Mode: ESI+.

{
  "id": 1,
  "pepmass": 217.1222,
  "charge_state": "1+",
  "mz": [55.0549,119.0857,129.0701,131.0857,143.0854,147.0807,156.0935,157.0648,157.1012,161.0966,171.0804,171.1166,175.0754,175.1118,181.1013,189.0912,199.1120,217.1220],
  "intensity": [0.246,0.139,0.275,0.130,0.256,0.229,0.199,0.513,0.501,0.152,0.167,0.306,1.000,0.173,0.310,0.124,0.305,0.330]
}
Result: The ion is C14H17O2+. It comes off at 358 s.
Peak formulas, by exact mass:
  55.0549 C4H7+
  119.0857 C9H11+ loss of C5H6O2
  129.0701 C10H9+ loss of C4H8O2
  131.0857 C10H11+ loss of C4H6O2
  143.0854 C11H11+ loss of C3H6O2
  147.0807 C10H11O+ loss of C4H6O
  156.0935 C12H12+•
  157.0648 C11H9O+ loss of C3H8O
  157.1012 C12H13+ loss of C2H4O2
  161.0966 C11H13O+ loss of C3H4O
  171.0804 C12H11O+ loss of C2H6O
  171.1166 C13H15+ loss of CH2O2
  175.0754 C11H11O2+ loss of C3H6
  175.1118 C12H15O+ loss of C2H2O
  181.1013 C14H13+ loss of 2 H2O
  189.0912 C12H13O2+ loss of C2H4
  199.1120 C14H15O+ loss of H2O
  217.1220 C14H17O2+ (precursor)

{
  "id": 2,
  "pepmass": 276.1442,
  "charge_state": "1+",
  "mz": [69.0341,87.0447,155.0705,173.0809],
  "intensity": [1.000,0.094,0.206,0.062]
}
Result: Ion C12H22NO6+, likely [M+NH4]+ of C12H18O6; structure open. It comes off at 363 s.
Peak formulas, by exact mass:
  69.0341 C4H5O+
  87.0447 C4H7O2+
  155.0705 C8H11O3+
  173.0809 C8H13O4+
Candidates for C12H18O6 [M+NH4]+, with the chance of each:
  0.10 3,8,12-trimethyl-1,5,9-trioxacyclododecane-2,6,10-trione, CC1CC(=O)OCC(C)C(=O)OC(C)CC(=O)O1
  0.08 C=C(C)C(=O)OCC(O)C(O)COC(=O)C(=C)C
  0.08 4,8,12-trimethyl-1,5,9-trioxacyclododecane-2,6,10-trione, CC1CC(=O)OC(C)CC(=O)OC(C)CC(=O)O1
  0.07 CC=CC(=O)OCC(O)C(O)COC(=O)C=CC
  0.05 3-[3-[(Z)-but-2-enoyl]oxybutanoyloxy]butanoic acid, CC=CC(=O)OC(C)CC(=O)OC(C)CC(=O)O
  0.62 other

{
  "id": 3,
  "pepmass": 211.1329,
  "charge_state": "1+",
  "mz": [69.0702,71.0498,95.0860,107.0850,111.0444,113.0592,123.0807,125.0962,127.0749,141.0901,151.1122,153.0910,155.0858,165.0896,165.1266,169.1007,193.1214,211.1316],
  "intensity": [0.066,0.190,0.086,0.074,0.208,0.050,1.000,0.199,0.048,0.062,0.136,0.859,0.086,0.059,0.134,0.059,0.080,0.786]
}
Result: Not annotated. It comes off at 368 s.

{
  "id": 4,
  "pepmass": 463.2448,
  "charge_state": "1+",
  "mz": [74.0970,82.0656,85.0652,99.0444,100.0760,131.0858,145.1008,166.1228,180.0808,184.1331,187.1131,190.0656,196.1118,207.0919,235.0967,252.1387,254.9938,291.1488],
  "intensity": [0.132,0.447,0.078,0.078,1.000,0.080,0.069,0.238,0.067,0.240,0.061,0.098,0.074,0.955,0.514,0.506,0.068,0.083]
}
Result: Ion C25H31N6O3+, likely [M+H]+ of C25H30N6O3; structure open. It comes off at 375 s.
Peak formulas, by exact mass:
  74.0970 C4H12N+
  82.0656 C5H8N+
  85.0652 C5H9O+
  99.0444 C5H7O2+
  100.0760 C5H10NO+
  131.0858 C10H11+
  145.1008 C11H13+
  166.1228 C10H16NO+
  180.0808 C13H10N+
  184.1331 C10H18NO2+
  190.0656 C14H8N+
  196.1118 C14H14N+
  207.0919 C14H11N2+
  252.1387 C17H18NO+
  291.1488 C19H19N2O+

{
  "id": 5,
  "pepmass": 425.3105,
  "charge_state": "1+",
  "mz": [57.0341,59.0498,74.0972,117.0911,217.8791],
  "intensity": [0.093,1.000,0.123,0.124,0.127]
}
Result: PPG (7), CC(O)COC(C)COC(C)COC(C)COC(C)COC(C)COC(C)CO; C21H44O8, [M+H]+. No standard was run. It comes off at 383 s.
Peak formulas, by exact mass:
  57.0341 C3H5O+
  59.0498 C3H7O+
  117.0911 C6H13O2+
Candidates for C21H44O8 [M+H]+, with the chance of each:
  0.95 PPG (7), CC(O)COC(C)COC(C)COC(C)COC(C)COC(C)COC(C)CO
  0.05 other

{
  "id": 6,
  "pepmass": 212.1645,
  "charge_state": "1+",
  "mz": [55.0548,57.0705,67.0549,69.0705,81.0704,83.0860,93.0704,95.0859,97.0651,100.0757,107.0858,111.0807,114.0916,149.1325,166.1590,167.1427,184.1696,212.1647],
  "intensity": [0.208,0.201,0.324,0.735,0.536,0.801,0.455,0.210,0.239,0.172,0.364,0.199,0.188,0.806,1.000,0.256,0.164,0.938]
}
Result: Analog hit: Dodecanedioic acid | O=C(O)CCCCCCCCCCC(=O)O | [M+H-H2O]+ | delta -0.9840 | +HN -O. (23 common, 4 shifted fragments) Ion formula C12H22NO2+. Suggests O replaced by NH (such as acid to amide). Treat the relationship as a lead only. It comes off at 360 s.
Peak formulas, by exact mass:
  55.0548 C4H7+
  57.0705 C4H9+
  67.0549 C5H7+
  69.0705 C5H9+
  81.0704 C6H9+
  83.0860 C6H11+
  93.0704 C7H9+
  95.0859 C7H11+
  97.0651 C6H9O+
  107.0858 C8H11+
  111.0807 C7H11O+
  114.0916 C6H12NO+ loss of C6H10O
  149.1325 C11H17+ loss of CH5NO2
  166.1590 C11H20N+ loss of CH2O2
  167.1427 C11H19O+ loss of CH3NO
  212.1647 C12H22NO2+ (precursor)

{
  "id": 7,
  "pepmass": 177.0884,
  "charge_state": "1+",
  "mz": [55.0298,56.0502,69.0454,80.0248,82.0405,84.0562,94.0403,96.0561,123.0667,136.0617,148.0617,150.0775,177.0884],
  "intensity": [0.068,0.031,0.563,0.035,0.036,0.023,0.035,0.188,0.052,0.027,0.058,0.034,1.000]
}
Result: The ion is C7H9N6+. It comes off at 372 s.
Peak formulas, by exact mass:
  55.0298 C2H3N2+
  56.0502 C3H6N+
  69.0454 C3H5N2+
  80.0248 C3H2N3+ loss of C4H7N3
  82.0405 C3H4N3+ loss of C4H5N3
  84.0562 C3H6N3+ loss of C4H3N3
  94.0403 C4H4N3+ loss of C3H5N3
  96.0561 C4H6N3+ loss of C3H3N3
  123.0667 C5H7N4+ loss of C2H2N2
  136.0617 C5H6N5+ loss of C2H3N
  148.0617 C6H6N5+ loss of CH3N
  150.0775 C6H8N5+ loss of HCN
  177.0884 C7H9N6+ (precursor)

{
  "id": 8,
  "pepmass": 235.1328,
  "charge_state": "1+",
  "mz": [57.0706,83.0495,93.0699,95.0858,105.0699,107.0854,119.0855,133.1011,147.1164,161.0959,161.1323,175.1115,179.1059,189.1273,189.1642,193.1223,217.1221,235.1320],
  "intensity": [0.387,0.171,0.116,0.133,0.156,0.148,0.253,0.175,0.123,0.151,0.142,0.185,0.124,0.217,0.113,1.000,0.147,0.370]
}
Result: The ion is C14H19O3+. It comes off at 357 s.
Peak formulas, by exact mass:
  57.0706 C4H9+
  83.0495 C5H7O+
  93.0699 C7H9+
  95.0858 C7H11+
  105.0699 C8H9+
  107.0854 C8H11+
  119.0855 C9H11+
  133.1011 C10H13+
  147.1164 C11H15+ loss of C3H4O3
  161.0959 C11H13O+ loss of C3H6O2
  161.1323 C12H17+ loss of C2H2O3
  175.1115 C12H15O+ loss of C2H4O2
  189.1273 C13H17O+ loss of CH2O2
  193.1223 C12H17O2+ loss of C2H2O
  217.1221 C14H17O2+ loss of H2O
  235.1320 C14H19O3+ (precursor)

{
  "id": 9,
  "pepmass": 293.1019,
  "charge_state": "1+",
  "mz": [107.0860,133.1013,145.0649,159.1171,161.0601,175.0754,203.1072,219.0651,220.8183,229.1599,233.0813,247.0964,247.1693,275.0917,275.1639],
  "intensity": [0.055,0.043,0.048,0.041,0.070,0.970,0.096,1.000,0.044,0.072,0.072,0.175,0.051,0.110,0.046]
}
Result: The ion is C15H17O6+. It comes off at 370 s.
Peak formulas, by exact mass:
  107.0860 C8H11+
  133.1013 C10H13+
  145.0649 C10H9O+
  159.1171 C12H15+
  161.0601 C10H9O2+
  175.0754 C11H11O2+
  203.1072 C13H15O2+ loss of C2H2O4
  219.0651 C12H11O4+ loss of C3H6O2
  233.0813 C13H13O4+ loss of C2H4O2
  247.0964 C14H15O4+ loss of CH2O2
  275.0917 C15H15O5+ loss of H2O

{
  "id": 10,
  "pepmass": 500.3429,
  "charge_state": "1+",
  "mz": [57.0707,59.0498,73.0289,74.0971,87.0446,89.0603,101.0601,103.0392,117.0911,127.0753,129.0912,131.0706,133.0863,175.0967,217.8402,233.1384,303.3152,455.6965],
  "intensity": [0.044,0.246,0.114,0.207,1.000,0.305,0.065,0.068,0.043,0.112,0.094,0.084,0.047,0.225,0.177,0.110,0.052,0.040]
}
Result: The ion is C23H50NO10+. It comes off at 362 s.
Peak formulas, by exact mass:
  57.0707 C4H9+
  59.0498 C3H7O+
  73.0289 C3H5O2+
  87.0446 C4H7O2+
  89.0603 C4H9O2+
  101.0601 C5H9O2+
  103.0392 C4H7O3+
  117.0911 C6H13O2+
  127.0753 C7H11O2+
  129.0912 C7H13O2+
  131.0706 C6H11O3+
  133.0863 C6H13O3+
  175.0967 C8H15O4+
  233.1384 C11H21O5+

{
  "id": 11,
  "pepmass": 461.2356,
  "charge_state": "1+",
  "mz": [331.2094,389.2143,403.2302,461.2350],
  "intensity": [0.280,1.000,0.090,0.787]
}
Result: Ion C20H38NaO10+, likely [M+Na]+ of C20H38O10; structure open. It comes off at 366 s.
Peak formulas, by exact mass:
  331.2094 C15H32NaO6+
  389.2143 C17H34NaO8+ loss of C3H4O2
  403.2302 C18H36NaO8+ loss of C2H2O2
  461.2350 C20H38NaO10+ (precursor)
Candidates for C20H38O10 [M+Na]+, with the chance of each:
  0.12 CC(COC(C)COC(C)COC(C)COC(C)COC(C)C(=O)O)OCC(=O)O (in silico)
  0.07 C=CCOCCOCCOCCOCCOCCOCCOCCOCCC(=O)O
  0.81 other

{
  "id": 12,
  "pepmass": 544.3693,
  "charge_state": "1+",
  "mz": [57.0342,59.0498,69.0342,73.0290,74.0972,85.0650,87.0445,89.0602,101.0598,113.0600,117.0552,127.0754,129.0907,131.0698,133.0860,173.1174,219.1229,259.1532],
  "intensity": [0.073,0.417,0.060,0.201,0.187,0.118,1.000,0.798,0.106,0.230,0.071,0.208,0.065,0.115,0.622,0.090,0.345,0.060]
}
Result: Ion C25H54NO11+, likely [M+NH4]+ of C25H50O11; structure open. It comes off at 367 s.
Peak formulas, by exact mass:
  57.0342 C3H5O+
  59.0498 C3H7O+
  69.0342 C4H5O+
  73.0290 C3H5O2+
  85.0650 C5H9O+
  87.0445 C4H7O2+
  89.0602 C4H9O2+
  101.0598 C5H9O2+
  113.0600 C6H9O2+
  117.0552 C5H9O3+
  127.0754 C7H11O2+
  129.0907 C7H13O2+
  131.0698 C6H11O3+
  133.0860 C6H13O3+
  173.1174 C9H17O3+
  219.1229 C10H19O5+

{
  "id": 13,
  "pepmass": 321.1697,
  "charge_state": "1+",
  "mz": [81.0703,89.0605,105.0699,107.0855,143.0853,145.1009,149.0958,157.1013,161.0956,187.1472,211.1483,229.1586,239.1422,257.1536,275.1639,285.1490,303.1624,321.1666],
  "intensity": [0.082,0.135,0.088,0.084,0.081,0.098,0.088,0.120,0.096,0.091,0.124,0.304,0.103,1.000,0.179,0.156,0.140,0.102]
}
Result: Ion C18H25O5+, likely [M+H]+ of C18H24O5; structure open. It comes off at 370 s.
Peak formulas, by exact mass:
  81.0703 C6H9+
  105.0699 C8H9+
  107.0855 C8H11+
  143.0853 C11H11+
  145.1009 C11H13+
  149.0958 C10H13O+
  157.1013 C12H13+
  161.0956 C11H13O+
  211.1483 C16H19+
  229.1586 C16H21O+ loss of C2H4O4
  257.1536 C17H21O2+ loss of CH2O2 + H2O
  275.1639 C17H23O3+ loss of CH2O2
  285.1490 C18H21O3+ loss of 2 H2O
  321.1666 C18H25O5+ (precursor)

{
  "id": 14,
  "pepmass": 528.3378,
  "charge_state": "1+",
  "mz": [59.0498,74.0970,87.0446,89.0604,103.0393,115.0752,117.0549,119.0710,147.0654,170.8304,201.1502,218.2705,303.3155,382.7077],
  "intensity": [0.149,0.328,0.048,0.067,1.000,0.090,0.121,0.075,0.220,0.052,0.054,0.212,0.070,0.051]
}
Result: The ion is C24H50NO11+. It comes off at 383 s.
Peak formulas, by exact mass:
  59.0498 C3H7O+
  87.0446 C4H7O2+
  89.0604 C4H9O2+
  103.0393 C4H7O3+
  115.0752 C6H11O2+
  117.0549 C5H9O3+
  119.0710 C5H11O3+
  147.0654 C6H11O4+

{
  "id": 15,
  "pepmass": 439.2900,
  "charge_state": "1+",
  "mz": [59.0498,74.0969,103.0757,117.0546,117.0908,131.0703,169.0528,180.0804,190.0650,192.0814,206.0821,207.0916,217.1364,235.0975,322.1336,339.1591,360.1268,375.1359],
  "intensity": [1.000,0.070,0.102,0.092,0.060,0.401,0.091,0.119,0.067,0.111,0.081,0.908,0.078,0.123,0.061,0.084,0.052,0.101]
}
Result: The ion is C21H43O9+. This ion alone may not settle the call. It comes off at 381 s.
Peak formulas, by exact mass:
  59.0498 C3H7O+
  103.0757 C5H11O2+
  117.0546 C5H9O3+
  117.0908 C6H13O2+
  131.0703 C6H11O3+
  235.0975 C13H15O4+

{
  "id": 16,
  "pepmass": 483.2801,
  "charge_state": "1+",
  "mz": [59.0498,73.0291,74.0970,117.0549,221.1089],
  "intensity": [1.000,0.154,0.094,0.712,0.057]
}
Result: The ion is C22H43O11+. This ion alone may not settle the call. It comes off at 379 s.
Peak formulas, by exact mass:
  59.0498 C3H7O+
  73.0291 C3H5O2+
  117.0549 C5H9O3+

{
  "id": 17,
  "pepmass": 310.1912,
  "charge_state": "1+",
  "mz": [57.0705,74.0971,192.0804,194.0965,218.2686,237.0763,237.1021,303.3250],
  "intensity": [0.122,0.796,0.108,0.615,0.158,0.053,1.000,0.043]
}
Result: Best ion formula, uncertain: C19H24N3O+. It comes off at 377 s.
Peak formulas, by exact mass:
  57.0705 C4H9+
  74.0971 C4H12N+
  192.0804 C14H10N+
  194.0965 C14H12N+
  237.1021 C15H13N2O+ loss of C4H11N

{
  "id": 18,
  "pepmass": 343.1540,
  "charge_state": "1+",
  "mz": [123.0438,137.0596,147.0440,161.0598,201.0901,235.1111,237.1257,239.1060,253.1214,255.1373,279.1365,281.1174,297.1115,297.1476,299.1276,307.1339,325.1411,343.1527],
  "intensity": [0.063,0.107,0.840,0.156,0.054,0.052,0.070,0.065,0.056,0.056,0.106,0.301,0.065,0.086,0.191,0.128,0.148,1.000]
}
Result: The ion is C20H23O5+. It comes off at 368 s.
Peak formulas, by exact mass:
  123.0438 C7H7O2+
  137.0596 C8H9O2+
  147.0440 C9H7O2+
  161.0598 C10H9O2+
  281.1174 C18H17O3+ loss of C2H6O2
  299.1276 C18H19O4+ loss of C2H4O
  307.1339 C20H19O3+ loss of 2 H2O
  343.1527 C20H23O5+ (precursor)

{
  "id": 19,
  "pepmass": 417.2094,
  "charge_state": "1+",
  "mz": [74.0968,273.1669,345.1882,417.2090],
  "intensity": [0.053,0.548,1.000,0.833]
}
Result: Ion C18H34NaO9+, likely [M+Na]+ of C18H34O9; structure open. It comes off at 371 s.
Peak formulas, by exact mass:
  273.1669 C12H26NaO5+
  345.1882 C15H30NaO7+ loss of C3H4O2
  417.2090 C18H34NaO9+ (precursor)
Candidates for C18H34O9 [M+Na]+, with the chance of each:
  0.15 O=C(O)CCOCCCOCCCOCCCOCCCOCCC(=O)O (in silico)
  0.08 C=CCOCCOCCOCCOCCOCCOCCOCCC(=O)O
  0.77 other

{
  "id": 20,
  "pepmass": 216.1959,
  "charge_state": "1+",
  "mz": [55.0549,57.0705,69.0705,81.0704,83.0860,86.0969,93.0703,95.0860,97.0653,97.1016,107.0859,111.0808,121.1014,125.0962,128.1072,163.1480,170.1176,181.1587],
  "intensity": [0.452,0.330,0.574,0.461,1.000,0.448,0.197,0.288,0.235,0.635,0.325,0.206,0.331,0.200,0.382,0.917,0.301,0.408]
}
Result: The ion is C12H26NO2+. It comes off at 367 s.
Peak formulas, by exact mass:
  55.0549 C4H7+
  57.0705 C4H9+
  69.0705 C5H9+
  81.0704 C6H9+
  83.0860 C6H11+
  86.0969 C5H12N+
  93.0703 C7H9+
  95.0860 C7H11+
  97.0653 C6H9O+
  97.1016 C7H13+
  107.0859 C8H11+
  111.0808 C7H11O+
  121.1014 C9H13+ loss of C3H13NO2
  128.1072 C7H14NO+ loss of C5H12O
  163.1480 C12H19+ loss of 2 H2O + NH3
  181.1587 C12H21O+ loss of H2O + NH3

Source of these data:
Source given for the study: environmental samples
Acquired on: Q Exactive HF
Preparation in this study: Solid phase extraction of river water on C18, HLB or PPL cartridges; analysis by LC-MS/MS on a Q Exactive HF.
Sample metadata: extract: HLB solid phase extraction; material: river water dissolved organic matter
Study: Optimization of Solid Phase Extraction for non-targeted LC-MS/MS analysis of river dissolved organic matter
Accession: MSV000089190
